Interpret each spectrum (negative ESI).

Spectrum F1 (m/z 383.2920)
59.014: 15 C2H3O2-, 61.988: 18, 71.014: 4 C3H3O2-, 84.045: 8 C4H6NO-, 87.009: 4 C3H3O3-, 88.040: 4 C3H6NO2-, 89.025: 2 C3H5O3-, 101.072: 9 C4H9N2O-, 109.041: 10 C5H5N2O-, 113.025: 3 C5H5O3-, 125.036: 2 C5H5N2O2-, 127.051: 46 C5H7N2O2-, 128.035: 13 C5H6NO3-, 145.062: 48 C5H9N2O3-, 237.222: 3 C16H29O-, 254.250: 23 C16H32NO-, 280.263: 2, 321.292: 42 C20H37N2O- (loss of CH2O3), 323.098: 10, 339.301: 3 C20H39N2O2- (loss of CO2), 365.280: 3 C21H37N2O3- (loss of H2O), 383.292: 100 C21H39N2O4- (precursor).
Assignment: Ion formula C21H39N2O4-; adduct and structure open. Class: Carboxylic acids and derivatives. Confidence 1.00. Energy setting: 27.5.

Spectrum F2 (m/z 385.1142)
57.035: 7 C3H5O-, 59.014: 32 C2H3O2-, 71.014: 40 C3H3O2-, 72.993: 9 C2HO3-, 75.009: 26 C2H3O3-, 85.030: 41 C4H5O2-, 87.009: 14 C3H3O3-, 89.024: 9 C3H5O3-, 91.055: 49 C7H7-, 95.014: 6 C5H3O2-, 99.009: 19 C4H3O3-, 103.004: 4 C3H3O4-, 113.024: 42 C5H5O3-, 115.004: 4 C4H3O4-, 117.020: 6 C4H5O4-, 117.034: 6 C8H5O-, 129.019: 4 C5H5O4-, 135.045: 12 C8H7O2-, 175.025: 3, 249.062: 39 C9H13O8-, 267.072: 100 C9H15O9-, 385.114: 46 C17H21O10- (precursor).
Assignment: Likely formula C17H22O10 ([M-H]-, ion C17H21O10-). Class: Organooxygen compounds. Confidence 1.00. Energy setting: 27.5.
Chance of each structure for C17H22O10 [M-H]-: 12% O=C(Cc1ccccc1)OCC(O)COC1OC(C(=O)O)C(O)C(O)C1O (in silico); 3% O=C(Cc1ccccc1)OCC(CO)OC1OC(C(=O)O)C(O)C(O)C1O (in silico); 85% not listed

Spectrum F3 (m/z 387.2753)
58.006: 3, 59.014: 5 C2H3O2-, 91.040: 9 C3H7O3-, 99.081: 18 C6H11O-, 127.077: 4, 129.092: 22 C7H13O2-, 183.139: 43 C11H19O2-, 195.139: 6 C12H19O2-, 277.217: 5 C18H29O2-, 295.228: 13 C18H31O3- (loss of C3H8O3), 313.239: 100 C18H33O4- (loss of C3H6O2), 314.241: 4.
Assignment: Ion formula C21H39O6-; adduct and structure open. Class: Fatty Acyls. Confidence 1.00. Energy setting: 27.5.

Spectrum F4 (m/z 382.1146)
59.014: 14 C2H3O2-, 71.014: 7 C3H3O2-, 75.009: 15 C2H3O3-, 85.030: 2, 87.009: 10 C3H3O3-, 89.024: 4, 101.024: 4, 115.055: 7 C9H7-, 116.050: 4, 130.066: 10 C9H8N-, 132.045: 27 C8H6NO-, 158.061: 100 C10H8NO-, 174.056: 3, 202.051: 28 C11H8NO3-, 220.062: 6 C11H10NO4-, 237.061: 4 C8H13O8-, 249.061: 6 C9H13O8-, 382.115: 44 C17H20NO9- (precursor).
Assignment: Likely formula C17H21NO9 ([M-H]-, ion C17H20NO9-). Confidence 1.00. Energy setting: 27.5.
Chance of each structure for C17H21NO9 [M-H]-: 9% O=C(O)C(Cc1c[nH]c2ccc(O)cc12)OC1OC(CO)C(O)C(O)C1O (in silico); 3% O=C(O)C(CC1C(=O)Nc2ccccc21)OC1OC(CO)C(O)C(O)C1O (in silico); 88% not listed

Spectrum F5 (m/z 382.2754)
162.105: 5, 163.113: 100 C11H15O-, 194.095: 9, 206.155: 44 C13H20NO-, 382.275: 66 C25H36NO2- (precursor).
Assignment: Likely formula C25H37NO2 ([M-H]-, ion C25H36NO2-). Class: Benzene and substituted derivatives. Confidence 0.98. Energy setting: 27.5.

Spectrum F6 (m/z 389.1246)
59.014: 18, 61.988: 3, 85.029: 8, 93.035: 5 C6H5O-, 116.929: 2, 121.029: 24 C7H5O2-, 122.037: 10, 133.029: 2 C8H5O2-, 134.037: 55 C8H6O2-•, 135.045: 2 C8H7O2-, 137.024: 7, 149.024: 37 C8H5O3-, 149.061: 13 C9H9O2-, 150.032: 100 C8H6O3-•, 164.048: 5, 165.056: 66 C9H9O3-, 178.027: 23 C9H6O4-•, 193.051: 47 C10H9O4-, 195.066: 28 C10H11O4-, 267.067: 4, 282.091: 8, 341.103: 38 C19H17O6- (loss of CH4O2).
Assignment: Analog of 3-methoxy-4-[2-methoxy-4-(1,2,3-trihydroxypropyl)phenoxy]benzoic acid (COc1cc(C(=O)O)ccc1Oc1ccc(C(O)C(O)CO)cc1OC); mass difference +26.0157, +C2H2. Likely C20H22O8, observed as [M-H]-. Reads as C2H2 more (two carbons and a double bond). The formula is firmer than the structure. Energy setting: 27.5.

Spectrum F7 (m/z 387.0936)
59.014: 31 C2H3O2-, 71.014: 15 C3H3O2-, 72.993: 3, 75.009: 8 C2H3O3-, 85.029: 11 C4H5O2-, 87.009: 3, 89.024: 7 C3H5O3-, 93.034: 59 C6H5O-, 95.014: 3, 96.960: 4, 99.009: 5 C4H3O3-, 101.024: 4, 101.061: 40 C5H9O2-, 113.024: 12 C5H5O3-, 137.024: 100 C7H5O3-, 163.113: 10 C11H15O-, 249.062: 18 C9H13O8-, 351.130: 33, 387.090: 4 C16H19O11- (precursor).
Assignment: Likely formula C16H20O11 ([M-H]-, ion C16H19O11-). Confidence 0.96. Energy setting: 27.5.

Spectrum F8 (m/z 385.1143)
57.034: 6 C3H5O-, 59.014: 28 C2H3O2-, 71.014: 29 C3H3O2-, 72.993: 5 C2HO3-, 75.009: 13 C2H3O3-, 85.029: 35 C4H5O2-, 87.009: 12 C3H3O3-, 89.024: 12 C3H5O3-, 91.055: 16 C7H7-, 95.014: 6 C5H3O2-, 99.009: 12 C4H3O3-, 113.024: 42 C5H5O3-, 117.034: 7 C8H5O-, 135.045: 5 C8H7O2-, 149.024: 10 C8H5O3-, 164.048: 7, 193.014: 5 C9H5O5-, 208.037: 6, 223.062: 11, 249.062: 9, 267.072: 100 C9H15O9-, 385.114: 26 C17H21O10- (precursor).
Assignment: Likely formula C17H22O10 ([M-H]-, ion C17H21O10-). Class: Organooxygen compounds. Confidence 0.98. Energy setting: 27.5.
Chance of each structure for C17H22O10 [M-H]-: 12% O=C(Cc1ccccc1)OCC(O)COC1OC(C(=O)O)C(O)C(O)C1O (in silico); 3% O=C(Cc1ccccc1)OCC(CO)OC1OC(C(=O)O)C(O)C(O)C1O (in silico); 85% not listed

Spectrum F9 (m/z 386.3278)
59.014: 100 C2H3O2-, 81.034: 6 C5H5O-, 123.045: 10 C7H7O2-, 267.269: 3, 313.275: 8 C19H37O3- (loss of C3H7NO).
Assignment: Ion formula C22H44NO4-; adduct and structure open. Confidence 0.96. Energy setting: 27.5.

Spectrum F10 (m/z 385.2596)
57.035: 7 C3H5O-, 59.014: 10 C2H3O2-, 85.029: 4, 87.045: 21 C4H7O2-, 89.024: 4 C3H5O3-, 91.040: 14 C3H7O3-, 223.170: 54 C14H23O2-, 235.170: 6 C15H23O2-, 275.201: 6 C18H27O2-, 293.212: 12 C18H29O3- (loss of C3H8O3), 311.223: 100 C18H31O4- (loss of C3H6O2).
Assignment: Ion formula C21H37O6-; adduct and structure open. Class: Fatty Acyls. Confidence 0.99. Energy setting: 27.5.

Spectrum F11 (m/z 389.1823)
58.006: 2, 59.014: 74 C2H3O2-, 61.988: 3, 71.014: 31 C3H3O2-, 72.993: 4 C2HO3-, 75.008: 2, 83.014: 3 C4H3O2-, 85.029: 9 C4H5O2-, 89.024: 27 C3H5O3-, 95.014: 3 C5H3O2-, 101.024: 15 C4H5O3-, 101.061: 12 C5H9O2-, 113.024: 9 C5H5O3-, 119.035: 9 C4H7O4-, 121.029: 9 C7H5O2-, 147.118: 4, 176.035: 4, 209.046: 5, 209.118: 19, 351.129: 9, 389.182: 100 C18H29O9- (precursor).
Assignment: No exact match. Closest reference: Kanokoside A, CC(C)CC(=O)OC1OC=C(COC2OC(CO)C(O)C(O)C2O)C2C3OC3C(O)(CO)C12 ([M-H]- 475.1821), shifted by -86.0004 (-C3H2O3). That gives C18H30O9 ([M-H]-). The link is tentative. Energy setting: 27.5.

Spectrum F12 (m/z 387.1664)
59.014: 100 C2H3O2-, 71.014: 9 C3H3O2-, 85.029: 3, 89.024: 9 C3H5O3-, 96.960: 3, 101.024: 5 C4H5O3-, 108.022: 5, 113.025: 3, 119.035: 3, 123.045: 2, 163.113: 8 C11H15O-, 387.166: 49 C18H27O9- (precursor).
Assignment: Likely formula C18H28O9 ([M-H]-, ion C18H27O9-). Confidence 0.98. Energy setting: 27.5.
Chance of each structure for C18H28O9 [M-H]-: 30% 12:4+3O fatty acyl hexoside, O=C(O)CC1CCC(=O)C1CC=CCCOC1OC(CO)C(O)C(O)C1O; 7% CC=CC(CC1C(=O)CCC1CC(=O)O)OC1OC(CO)C(O)C(O)C1O; 5% beta-Glucopyranosyl-11-hydroxyjasmonic acid, CC(C=CCC1C(=O)CCC1CC(=O)O)OC1OC(CO)C(O)C(O)C1O; 4% O=C(O)CC1CCC(=O)C1CC=CCCOC1C(CO)OC(O)C(O)C1O; 4% CCC=CCC1C(=O)CC(OC2OC(CO)C(O)C(O)C2O)C1CC(=O)O; 50% not listed

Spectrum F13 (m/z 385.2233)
59.014: 5 C2H3O2-, 167.144: 3, 223.207: 3, 249.186: 7 C16H25O2-, 267.197: 100 C16H27O3-, 275.165: 14 C17H23O3-, 293.176: 57 C17H25O4- (loss of C3H8O3), 311.187: 8 C17H27O5- (loss of C3H6O2), 367.213: 6 C20H31O6- (loss of H2O), 385.223: 47 C20H33O7- (precursor).
Assignment: Likely formula C20H34O7 ([M-H]-, ion C20H33O7-). Confidence 0.99. Energy setting: 27.5.

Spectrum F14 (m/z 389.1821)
59.014: 82 C2H3O2-, 61.988: 5, 71.014: 29 C3H3O2-, 72.993: 4, 85.030: 10 C4H5O2-, 87.009: 2, 89.024: 28 C3H5O3-, 101.024: 16 C4H5O3-, 101.061: 2, 113.024: 11 C5H5O3-, 119.035: 10 C4H7O4-, 121.029: 9, 147.118: 4, 209.046: 4, 209.118: 23 C12H17O3-, 389.182: 100 C18H29O9- (precursor).
Assignment: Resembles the [M-H]- spectrum of 12:4+3O fatty acyl hexoside (O=C(O)CC1CCC(=O)C1CC=CCCOC1OC(CO)C(O)C(O)C1O, m/z 387.1661); the precursor differs by +H2. That gives C18H30O9 ([M-H]-). The link is tentative. Energy setting: 27.5.

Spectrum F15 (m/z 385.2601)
57.035: 9 C3H5O-, 59.014: 16 C2H3O2-, 61.988: 2, 87.045: 17 C4H7O2-, 89.024: 4, 91.040: 14 C3H7O3-, 223.171: 59 C14H23O2-, 235.171: 3, 275.201: 4, 293.213: 9, 311.223: 100 C18H31O4- (loss of C3H6O2), 375.819: 2.
Assignment: Ion formula C21H37O6-; adduct and structure open. Confidence 0.99. Energy setting: 27.5.

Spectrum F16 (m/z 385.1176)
59.014: 5 C2H3O2-, 71.014: 5 C3H3O2-, 79.957: 3, 80.965: 2, 85.029: 2, 87.009: 6 C3H3O3-, 88.004: 2, 88.040: 3, 89.024: 8 C3H5O3-, 95.952: 8, 96.960: 99 HO4S-, 150.970: 3, 177.040: 4, 241.002: 4, 385.118: 100 C14H25O10S- (precursor).
Assignment: Likely formula C14H26O10S ([M-H]-, ion C14H25O10S-). Confidence 0.96. Energy setting: 27.5.

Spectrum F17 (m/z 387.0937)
57.034: 5 C3H5O-, 59.014: 28 C2H3O2-, 71.014: 24 C3H3O2-, 72.993: 8 C2HO3-, 73.029: 3, 75.009: 17 C2H3O3-, 85.030: 29 C4H5O2-, 87.009: 10 C3H3O3-, 89.024: 10 C3H5O3-, 93.035: 66 C6H5O-, 95.014: 7 C5H3O2-, 99.009: 14 C4H3O3-, 103.004: 3, 113.024: 26 C5H5O3-, 115.004: 3, 117.019: 4 C4H5O4-, 137.024: 100 C7H5O3-, 211.062: 13 C10H11O5-, 231.051: 4, 249.062: 42 C9H13O8-, 267.072: 50 C9H15O9-, 387.093: 66 C16H19O11- (precursor).
Assignment: Ion formula C16H19O11-; adduct and structure open. Class: Organooxygen compounds. Confidence 1.00. Energy setting: 27.5.

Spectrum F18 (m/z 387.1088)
59.014: 7 C2H3O2-, 68.998: 5 C3HO2-, 73.029: 2, 108.022: 19 C6H4O2-•, 123.045: 16 C7H7O2-, 132.021: 2, 134.037: 48 C8H6O2-•, 137.025: 10 C7H5O3-, 149.061: 17 C9H9O2-, 150.033: 12 C8H6O3-•, 162.032: 5, 177.056: 5 C10H9O3-, 178.027: 63 C9H6O4-•, 193.051: 100 C10H9O4-, 263.056: 4 C13H11O6-, 313.109: 2, 387.109: 13 C20H19O8- (precursor).
Assignment: Ion formula C20H19O8-; adduct and structure open. Class: Cinnamic acids and derivatives. Confidence 1.00. Energy setting: 27.5.

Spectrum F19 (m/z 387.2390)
57.034: 5 C3H5O-, 59.014: 15 C2H3O2-, 69.035: 2 C4H5O-, 71.014: 2 C3H3O2-, 73.029: 8 C3H5O2-, 83.050: 2 C5H7O-, 85.029: 2 C4H5O2-, 87.045: 2 C4H7O2-, 97.066: 6 C6H9O-, 101.061: 2 C5H9O2-, 113.061: 2 C6H9O2-, 123.081: 2 C8H11O-, 125.097: 6 C8H13O-, 137.096: 1 C9H13O-, 171.103: 13 C9H15O3-, 235.060: 8, 281.176: 4 C16H25O4-, 291.197: 2 C18H27O3- (loss of C2H8O4), 309.208: 2 C18H29O4- (loss of C2H6O3), 327.217: 5 C18H31O5- (loss of C2H4O2), 369.228: 2 C20H33O6- (loss of H2O), 387.239: 100 C20H35O7- (precursor).
Assignment: Ion formula C20H35O7-; adduct and structure open. Confidence 0.97. Energy setting: 27.5.

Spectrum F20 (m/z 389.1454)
55.019: 10 C3H3O-, 57.034: 8 C3H5O-, 59.014: 71 C2H3O2-, 71.014: 54 C3H3O2-, 73.029: 15 C3H5O2-, 83.014: 12 C4H3O2-, 85.030: 39 C4H5O2-, 87.009: 8 C3H3O3-, 89.025: 16 C3H5O3-, 101.024: 44 C4H5O3-, 101.061: 16 C5H9O2-, 109.029: 9 C6H5O2-, 113.024: 20 C5H5O3-, 137.024: 97 C7H5O3-, 152.048: 28 C8H8O3-•, 179.036: 12 C9H7O4-, 184.037: 12 C8H8O5-•, 209.082: 11 C11H13O4-, 212.069: 49 C10H12O5-•, 227.092: 100 C11H15O5-, 351.128: 13, 389.146: 90 C17H25O10- (precursor).
Assignment: Ion formula C17H25O10-; adduct and structure open. Class: Fatty Acyls. Confidence 1.00. Energy setting: 27.5.

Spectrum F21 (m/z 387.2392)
57.034: 2 C3H5O-, 59.014: 5 C2H3O2-, 69.034: 2 C4H5O-, 71.014: 2 C3H3O2-, 73.029: 6 C3H5O2-, 83.050: 2 C5H7O-, 85.030: 2 C4H5O2-, 92.124: 2, 97.066: 2 C6H9O-, 139.113: 5 C9H15O-, 155.108: 1 C9H15O2-, 157.123: 1 C9H17O2-, 185.118: 14 C10H17O3-, 213.114: 1, 214.121: 1, 215.129: 2 C11H19O4-, 243.160: 18 C13H23O4-, 265.181: 2 C16H25O3-, 283.191: 7 C16H27O4-, 327.217: 6 C18H31O5- (loss of C2H4O2), 369.229: 1 C20H33O6- (loss of H2O), 387.239: 100 C20H35O7- (precursor).
Assignment: Ion formula C20H35O7-; adduct and structure open. Confidence 0.96. Energy setting: 27.5.

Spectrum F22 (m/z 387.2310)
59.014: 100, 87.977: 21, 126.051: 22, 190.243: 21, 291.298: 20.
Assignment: Unknown. Energy setting: 27.5.

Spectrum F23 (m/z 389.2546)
57.035: 3 C3H5O-, 59.014: 5 C2H3O2-, 71.014: 2 C3H3O2-, 71.050: 3 C4H7O-, 73.029: 7 C3H5O2-, 83.050: 2 C5H7O-, 85.029: 3 C4H5O2-, 87.045: 3 C4H7O2-, 111.082: 2 C7H11O-, 125.097: 3 C8H13O-, 137.097: 3 C9H13O-, 169.123: 7 C10H17O2-, 171.103: 18 C9H15O3-, 185.119: 2 C10H17O3-, 197.119: 3 C11H17O3-, 283.191: 2 C16H27O4-, 285.208: 2, 301.202: 3 C16H29O5- (loss of C4H8O2), 327.218: 2 C18H31O5- (loss of C2H6O2), 329.233: 5 C18H33O5- (loss of C2H4O2), 371.244: 3 C20H35O6- (loss of H2O), 389.255: 100 C20H37O7- (precursor).
Assignment: Ion formula C20H37O7-; adduct and structure open. Confidence 0.99. Energy setting: 27.5.

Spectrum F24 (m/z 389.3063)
59.014: 8 C2H3O2-, 60.017: 1, 61.988: 1, 81.034: 5 C5H5O-, 85.066: 1, 122.037: 2, 135.045: 2 C8H7O2-, 149.061: 1, 168.855: 1, 261.223: 2 C18H29O-, 275.204: 2, 291.196: 1 C18H27O3- (loss of C7H14), 303.233: 13 C20H31O2- (loss of C5H10O), 319.228: 10 C20H31O3- (loss of C5H10), 329.285: 2 C23H37O- (loss of C2H4O2), 371.296: 25 C25H39O2- (loss of H2O), 387.292: 3, 389.306: 100 C25H41O3- (precursor).
Assignment: Likely formula C25H42O3 ([M-H]-, ion C25H41O3-). Confidence 1.00. Energy setting: 27.5.
Chance of each structure for C25H42O3 [M-H]-: 17% CCCCC1OC1CCCCCCCCCCCCCc1cc(O)cc(O)c1 (in silico); 5% CCCCC(O)CCCCCC=CCCCCCCCc1cc(O)cc(O)c1 (in silico); 78% not listed

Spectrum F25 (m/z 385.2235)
59.014: 9 C2H3O2-, 167.144: 5 C11H19O-, 249.188: 9, 267.197: 100 C16H27O3-, 275.164: 11 C17H23O3-, 293.176: 56 C17H25O4- (loss of C3H8O3), 311.187: 10, 367.212: 6 C20H31O6- (loss of H2O), 385.223: 60 C20H33O7- (precursor).
Assignment: Ion formula C20H33O7-; adduct and structure open. Confidence 1.00. Energy setting: 27.5.

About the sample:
Study organism: Triticum aestivum
MS platform: Q Exactive
Study: Reference metabolome of Triticum aestivum, several tissues, redundant spectra removed
